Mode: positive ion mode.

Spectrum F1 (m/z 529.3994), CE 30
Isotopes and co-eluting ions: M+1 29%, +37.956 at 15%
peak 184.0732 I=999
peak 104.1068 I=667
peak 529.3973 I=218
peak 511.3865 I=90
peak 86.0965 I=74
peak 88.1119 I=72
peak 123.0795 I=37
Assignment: The ion is best explained as C32H53N2O4+. Elutes at 214 s.
Assigned peaks: 529.3973 precursor; 184.0732 C9H12O4+•; 104.1068 C5H14NO+; 88.1119 C5H14N+; 86.0965 C5H12N+

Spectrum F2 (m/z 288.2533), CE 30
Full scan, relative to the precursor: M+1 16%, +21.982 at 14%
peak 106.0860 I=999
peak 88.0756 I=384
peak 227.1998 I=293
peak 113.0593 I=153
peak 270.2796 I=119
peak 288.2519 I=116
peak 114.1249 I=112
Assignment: Lauryl diethanolamide, CCCCCCCCCCCC(=O)N(CCO)CCO or a close isomer (C16H33NO3, [M+H]+). Elutes at 215 s.
Assigned peaks: 288.2519 precursor; 227.1998 C14H27O2+; 113.0593 C6H9O2+; 106.0860 C4H12NO2+; 88.0756 C4H10NO+
Chance of each structure for C16H33NO3 [M+H]+: 0.16 Lauryl diethanolamide, CCCCCCCCCCCC(=O)N(CCO)CCO; 0.84 not listed

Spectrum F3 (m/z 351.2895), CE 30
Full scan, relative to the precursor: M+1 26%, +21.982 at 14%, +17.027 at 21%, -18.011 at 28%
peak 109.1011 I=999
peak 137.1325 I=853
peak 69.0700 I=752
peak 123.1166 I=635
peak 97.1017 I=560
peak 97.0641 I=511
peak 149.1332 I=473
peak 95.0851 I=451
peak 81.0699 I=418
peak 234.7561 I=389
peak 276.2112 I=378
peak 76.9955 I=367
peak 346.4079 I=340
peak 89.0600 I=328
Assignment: The ion is C22H39O3+. Elutes at 215 s.
Assigned peaks: 149.1332 C11H17+; 137.1325 C10H17+; 123.1166 C9H15+; 109.1011 C8H13+; 97.1017 C7H13+; 97.0641 C6H9O+; 95.0851 C7H11+; 81.0699 C6H9+; 69.0700 C5H9+
Chance of each structure for C22H38O3 [M+H]+: 0.11 CC(=O)OCC=C(C)CCC1C(C)(O)CCC2C(C)(C)CCCC21C; 0.89 not listed

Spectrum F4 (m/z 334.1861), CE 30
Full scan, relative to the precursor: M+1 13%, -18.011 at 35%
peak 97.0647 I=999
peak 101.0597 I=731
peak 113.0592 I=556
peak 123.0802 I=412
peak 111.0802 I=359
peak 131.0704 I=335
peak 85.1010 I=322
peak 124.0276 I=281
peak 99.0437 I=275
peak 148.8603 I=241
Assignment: The ion is C15H28NO7+. Elutes at 216 s.
Assigned peaks: 131.0704 C6H11O3+; 123.0802 C8H11O+; 113.0592 C6H9O2+; 111.0802 C7H11O+; 101.0597 C5H9O2+; 99.0437 C5H7O2+; 97.0647 C6H9O+; 85.1010 C6H13+

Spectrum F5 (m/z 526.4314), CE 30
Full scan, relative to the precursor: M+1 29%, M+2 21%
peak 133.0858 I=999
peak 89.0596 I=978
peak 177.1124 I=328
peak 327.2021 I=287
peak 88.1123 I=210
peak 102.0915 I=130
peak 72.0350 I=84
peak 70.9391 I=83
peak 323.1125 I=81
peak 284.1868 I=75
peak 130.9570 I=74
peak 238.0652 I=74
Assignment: The ion is C27H60NO8+. Elutes at 216 s.

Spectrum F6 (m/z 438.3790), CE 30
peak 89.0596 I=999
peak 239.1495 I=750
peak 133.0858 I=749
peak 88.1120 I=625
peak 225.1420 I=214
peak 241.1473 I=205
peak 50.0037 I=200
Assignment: The ion is C23H52NO6+. Elutes at 216 s.
Assigned peaks: 239.1495 C10H23O6+

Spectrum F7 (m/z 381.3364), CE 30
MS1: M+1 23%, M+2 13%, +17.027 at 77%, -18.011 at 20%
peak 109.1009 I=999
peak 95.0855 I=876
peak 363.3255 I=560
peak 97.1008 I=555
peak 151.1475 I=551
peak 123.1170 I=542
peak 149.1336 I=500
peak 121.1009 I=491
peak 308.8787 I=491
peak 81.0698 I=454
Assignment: The ion is C24H45O3+. Elutes at 216 s.
Assigned peaks: 363.3255 C24H43O2+; 151.1475 C11H19+; 123.1170 C9H15+; 121.1009 C9H13+; 109.1009 C8H13+; 97.1008 C7H13+; 95.0855 C7H11+; 81.0698 C6H9+

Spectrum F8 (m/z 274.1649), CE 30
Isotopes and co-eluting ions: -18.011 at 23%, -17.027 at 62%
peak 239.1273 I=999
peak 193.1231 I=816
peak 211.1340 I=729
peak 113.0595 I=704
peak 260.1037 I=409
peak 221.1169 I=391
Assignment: Ion C13H24NO5+, likely [M+NH4]+ of C13H20O5; structure open. Elutes at 216 s.
Assigned peaks: 239.1273 C13H19O4+; 221.1169 C13H17O3+; 113.0595 C6H9O2+

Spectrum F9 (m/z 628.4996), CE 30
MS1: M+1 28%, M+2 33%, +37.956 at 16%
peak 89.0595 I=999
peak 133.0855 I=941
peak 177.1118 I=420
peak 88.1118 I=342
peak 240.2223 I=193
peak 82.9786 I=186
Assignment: The ion is C32H70NO10+. Likely class: Organooxygen compounds. Elutes at 217 s.
Assigned peaks: 177.1118 C8H17O4+; 133.0855 C6H13O3+; 89.0595 C4H9O2+

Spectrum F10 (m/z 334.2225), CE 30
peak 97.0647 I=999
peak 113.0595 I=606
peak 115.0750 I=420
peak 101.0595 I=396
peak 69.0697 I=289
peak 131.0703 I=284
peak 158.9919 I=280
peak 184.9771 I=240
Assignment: The ion is C16H32NO6+. Elutes at 217 s.
Assigned peaks: 131.0703 C6H11O3+; 115.0750 C6H11O2+; 113.0595 C6H9O2+; 101.0595 C5H9O2+; 97.0647 C6H9O+; 69.0697 C5H9+

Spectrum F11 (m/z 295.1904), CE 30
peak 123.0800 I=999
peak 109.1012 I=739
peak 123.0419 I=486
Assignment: The ion is C17H27O4+. Elutes at 218 s.
Assigned peaks: 123.0800 C8H11O+; 109.1012 C8H13+

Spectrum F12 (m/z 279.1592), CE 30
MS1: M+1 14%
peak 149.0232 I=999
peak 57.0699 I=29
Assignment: The ion is C16H23O4+. Elutes at 219 s.
Assigned peaks: 149.0232 C8H5O3+
Chance of each structure for C16H22O4 [M+H]+: 0.26 Dibutyl phthalate, CCCCOC(=O)c1ccccc1C(=O)OCCCC; 0.05 Diisobutyl phthalate, CC(C)COC(=O)c1ccccc1C(=O)OCC(C)C; 0.69 not listed

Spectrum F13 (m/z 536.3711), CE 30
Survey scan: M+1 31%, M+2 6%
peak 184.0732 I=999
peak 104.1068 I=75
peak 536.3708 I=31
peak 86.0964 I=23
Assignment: Level 3: LPC 19:1 | C27H54NO7P | [M+H]+. Elutes at 219 s.
Assigned peaks: 536.3708 precursor; 184.0732 C5H15NO4P+; 104.1068 C5H14NO+

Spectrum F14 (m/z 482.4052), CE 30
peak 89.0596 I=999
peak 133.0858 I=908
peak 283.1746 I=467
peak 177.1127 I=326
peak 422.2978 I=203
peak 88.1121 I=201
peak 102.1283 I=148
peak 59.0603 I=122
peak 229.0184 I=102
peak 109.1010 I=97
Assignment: The ion is C25H56NO7+. Elutes at 219 s.
Assigned peaks: 283.1746 C12H27O7+; 109.1010 C8H13+

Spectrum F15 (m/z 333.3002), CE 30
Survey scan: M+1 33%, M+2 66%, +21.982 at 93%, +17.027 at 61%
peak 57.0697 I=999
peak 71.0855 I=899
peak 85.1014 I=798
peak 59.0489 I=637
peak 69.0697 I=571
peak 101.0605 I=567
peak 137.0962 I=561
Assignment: Ion C19H41O4+, likely [M+H]+ of C19H40O4; structure open. Elutes at 219 s.
Assigned peaks: 137.0962 C9H13O+; 101.0605 C5H9O2+; 85.1014 C6H13+; 71.0855 C5H11+; 69.0697 C5H9+; 59.0489 C3H7O+; 57.0697 C4H9+

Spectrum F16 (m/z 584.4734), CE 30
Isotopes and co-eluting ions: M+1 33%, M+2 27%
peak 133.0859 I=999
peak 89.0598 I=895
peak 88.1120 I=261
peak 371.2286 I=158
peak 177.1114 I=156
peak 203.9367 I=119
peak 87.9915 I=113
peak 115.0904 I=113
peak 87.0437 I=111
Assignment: The ion is C30H66NO9+. Likely class: Organooxygen compounds. Elutes at 220 s.
Assigned peaks: 177.1114 C8H17O4+; 133.0859 C6H13O3+; 89.0598 C4H9O2+; 87.0437 C4H7O2+

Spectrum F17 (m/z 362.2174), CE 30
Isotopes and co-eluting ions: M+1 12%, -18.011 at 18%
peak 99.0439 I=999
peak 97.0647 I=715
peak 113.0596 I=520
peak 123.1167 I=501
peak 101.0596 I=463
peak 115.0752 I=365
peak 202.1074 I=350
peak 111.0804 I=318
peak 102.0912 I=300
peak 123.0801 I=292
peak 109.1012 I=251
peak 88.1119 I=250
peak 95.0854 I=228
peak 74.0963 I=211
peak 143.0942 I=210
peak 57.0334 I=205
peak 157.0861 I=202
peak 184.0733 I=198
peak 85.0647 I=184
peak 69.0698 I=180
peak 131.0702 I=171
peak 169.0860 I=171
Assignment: Tentative composition C17H32NO7+. Elutes at 220 s.
Assigned peaks: 202.1074 C9H16NO4+; 184.0733 C9H12O4+•; 169.0860 C9H13O3+; 157.0861 C8H13O3+; 131.0702 C6H11O3+; 123.1167 C9H15+; 123.0801 C8H11O+; 115.0752 C6H11O2+; 113.0596 C6H9O2+; 111.0804 C7H11O+; 109.1012 C8H13+; 101.0596 C5H9O2+; 99.0439 C5H7O2+; 97.0647 C6H9O+; 95.0854 C7H11+; 85.0647 C5H9O+; 69.0698 C5H9+; 57.0334 C3H5O+

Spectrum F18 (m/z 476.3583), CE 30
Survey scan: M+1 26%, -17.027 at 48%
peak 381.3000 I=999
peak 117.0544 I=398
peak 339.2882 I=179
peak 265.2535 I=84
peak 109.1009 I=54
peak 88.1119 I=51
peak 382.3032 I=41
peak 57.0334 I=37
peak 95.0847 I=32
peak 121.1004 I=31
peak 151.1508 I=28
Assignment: The ion is C25H50NO7+. Elutes at 220 s.
Assigned peaks: 381.3000 C23H41O4+; 339.2882 C21H39O3+; 117.0544 C5H9O3+; 109.1009 C8H13+

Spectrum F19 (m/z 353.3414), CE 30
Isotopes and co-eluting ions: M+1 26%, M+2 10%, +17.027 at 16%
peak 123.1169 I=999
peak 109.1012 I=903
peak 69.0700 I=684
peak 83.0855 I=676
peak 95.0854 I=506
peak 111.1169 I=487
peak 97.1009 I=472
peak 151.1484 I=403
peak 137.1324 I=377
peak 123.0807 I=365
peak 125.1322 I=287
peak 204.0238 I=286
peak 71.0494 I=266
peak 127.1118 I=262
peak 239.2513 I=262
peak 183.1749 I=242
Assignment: Ion C23H45O2+, likely [M+H]+ of C23H44O2; structure open. Elutes at 220 s.
Assigned peaks: 183.1749 C12H23O+; 151.1484 C11H19+; 137.1324 C10H17+; 127.1118 C8H15O+; 125.1322 C9H17+; 123.1169 C9H15+; 123.0807 C8H11O+; 111.1169 C8H15+; 109.1012 C8H13+; 97.1009 C7H13+; 95.0854 C7H11+; 83.0855 C6H11+; 71.0494 C4H7O+; 69.0700 C5H9+

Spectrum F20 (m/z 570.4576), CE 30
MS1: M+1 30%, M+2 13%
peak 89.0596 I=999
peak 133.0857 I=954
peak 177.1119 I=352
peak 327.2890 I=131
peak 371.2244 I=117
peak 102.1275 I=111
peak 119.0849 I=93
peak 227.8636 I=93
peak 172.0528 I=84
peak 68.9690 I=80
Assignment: Ion C29H64NO9+, likely [M+NH4]+ of C29H60O9; structure open. Elutes at 220 s.
Assigned peaks: 177.1119 C8H17O4+; 133.0857 C6H13O3+; 119.0849 C9H11+; 89.0596 C4H9O2+
Chance of each structure for C29H60O9 [M+NH4]+: 0.26 CCCCCCCCCCCC(C)OCCOCCOCCOCCOCCOCCOCCOCCO; 0.14 CCCCCCCCCCCCCOCCOCCOCCOCCOCCOCCOCCOCCO; 0.04 CCCCCCCCCCC(CC)OCCOCCOCCOCCOCCOCCOCCOCCO (in silico); 0.03 CCCCCCC(CCCCCC)OCCOCCOCCOCCOCCOCCOCCOCCO (in silico); 0.53 not listed

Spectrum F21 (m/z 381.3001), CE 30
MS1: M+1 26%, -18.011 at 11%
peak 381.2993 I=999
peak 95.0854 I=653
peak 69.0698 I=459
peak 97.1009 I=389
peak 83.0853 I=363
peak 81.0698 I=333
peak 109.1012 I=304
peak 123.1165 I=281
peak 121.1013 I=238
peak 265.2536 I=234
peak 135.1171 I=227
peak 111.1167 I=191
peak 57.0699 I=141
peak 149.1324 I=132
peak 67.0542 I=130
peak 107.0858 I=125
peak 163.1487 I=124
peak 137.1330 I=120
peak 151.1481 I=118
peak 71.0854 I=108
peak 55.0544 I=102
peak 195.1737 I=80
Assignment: The ion is C23H41O4+. Likely class: Glycerolipids. Elutes at 221 s.
Assigned peaks: 381.2993 precursor; 195.1737 C13H23O+; 163.1487 C12H19+; 151.1481 C11H19+; 149.1324 C11H17+; 137.1330 C10H17+; 135.1171 C10H15+; 123.1165 C9H15+; 121.1013 C9H13+; 111.1167 C8H15+; 109.1012 C8H13+; 107.0858 C8H11+; 97.1009 C7H13+; 95.0854 C7H11+; 83.0853 C6H11+; 81.0698 C6H9+; 71.0854 C5H11+; 69.0698 C5H9+; 67.0542 C5H7+; 57.0699 C4H9+; 55.0544 C4H7+

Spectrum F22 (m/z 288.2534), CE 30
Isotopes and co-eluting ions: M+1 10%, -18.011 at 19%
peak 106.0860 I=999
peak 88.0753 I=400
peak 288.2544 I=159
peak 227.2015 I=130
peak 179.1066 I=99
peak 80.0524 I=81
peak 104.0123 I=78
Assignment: Lauryl diethanolamide, CCCCCCCCCCCC(=O)N(CCO)CCO or a close isomer (C16H33NO3, [M+H]+). Likely class: Fatty Acyls. Elutes at 221 s.
Assigned peaks: 288.2544 precursor; 106.0860 C4H12NO2+; 88.0753 C4H10NO+
Chance of each structure for C16H33NO3 [M+H]+: 0.16 Lauryl diethanolamide, CCCCCCCCCCCC(=O)N(CCO)CCO; 0.84 not listed

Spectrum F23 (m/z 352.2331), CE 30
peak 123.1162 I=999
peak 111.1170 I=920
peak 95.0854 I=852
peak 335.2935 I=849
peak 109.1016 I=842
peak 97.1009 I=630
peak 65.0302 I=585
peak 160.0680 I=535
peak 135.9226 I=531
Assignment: The ion is C16H34NO7+. Another ion of the same compound would help confirm this. Elutes at 221 s.
Assigned peaks: 123.1162 C9H15+; 111.1170 C8H15+; 109.1016 C8H13+; 97.1009 C7H13+; 95.0854 C7H11+

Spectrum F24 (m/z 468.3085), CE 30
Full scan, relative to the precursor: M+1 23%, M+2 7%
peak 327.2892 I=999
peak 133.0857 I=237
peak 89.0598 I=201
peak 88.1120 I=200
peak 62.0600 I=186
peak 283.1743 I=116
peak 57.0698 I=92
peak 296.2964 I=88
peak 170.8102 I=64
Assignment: Lipid: LPE 17:0 (C22H46NO7P, [M+H]+). Elutes at 222 s.
Assigned peaks: 327.2892 C20H39O3+; 133.0857 C6H13O3+; 89.0598 C4H9O2+; 88.1120 C5H14N+; 62.0600 C2H8NO+; 57.0698 C4H9+

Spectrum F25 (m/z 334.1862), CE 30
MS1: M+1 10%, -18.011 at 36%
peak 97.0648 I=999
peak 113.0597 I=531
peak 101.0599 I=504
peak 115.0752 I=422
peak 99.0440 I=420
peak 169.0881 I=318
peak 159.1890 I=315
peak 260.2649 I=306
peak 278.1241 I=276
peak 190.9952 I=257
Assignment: The ion is C15H28NO7+. Elutes at 222 s.
Assigned peaks: 169.0881 C12H11N+•; 115.0752 C6H11O2+; 113.0597 C6H9O2+; 101.0599 C5H9O2+; 99.0440 C5H7O2+; 97.0648 C6H9O+

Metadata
Source: Caenorhabditis elegans
MS platform: Thermo Orbitrap ID-X Tribrid
Medium: NGM plates with OP50, 51 mM NaCl
Time: day 1 adult
Genotype: osm-8(dr170) mutant
Method: positive mode lipidomics, C18
Material: whole worms (day 1 adults)
Sample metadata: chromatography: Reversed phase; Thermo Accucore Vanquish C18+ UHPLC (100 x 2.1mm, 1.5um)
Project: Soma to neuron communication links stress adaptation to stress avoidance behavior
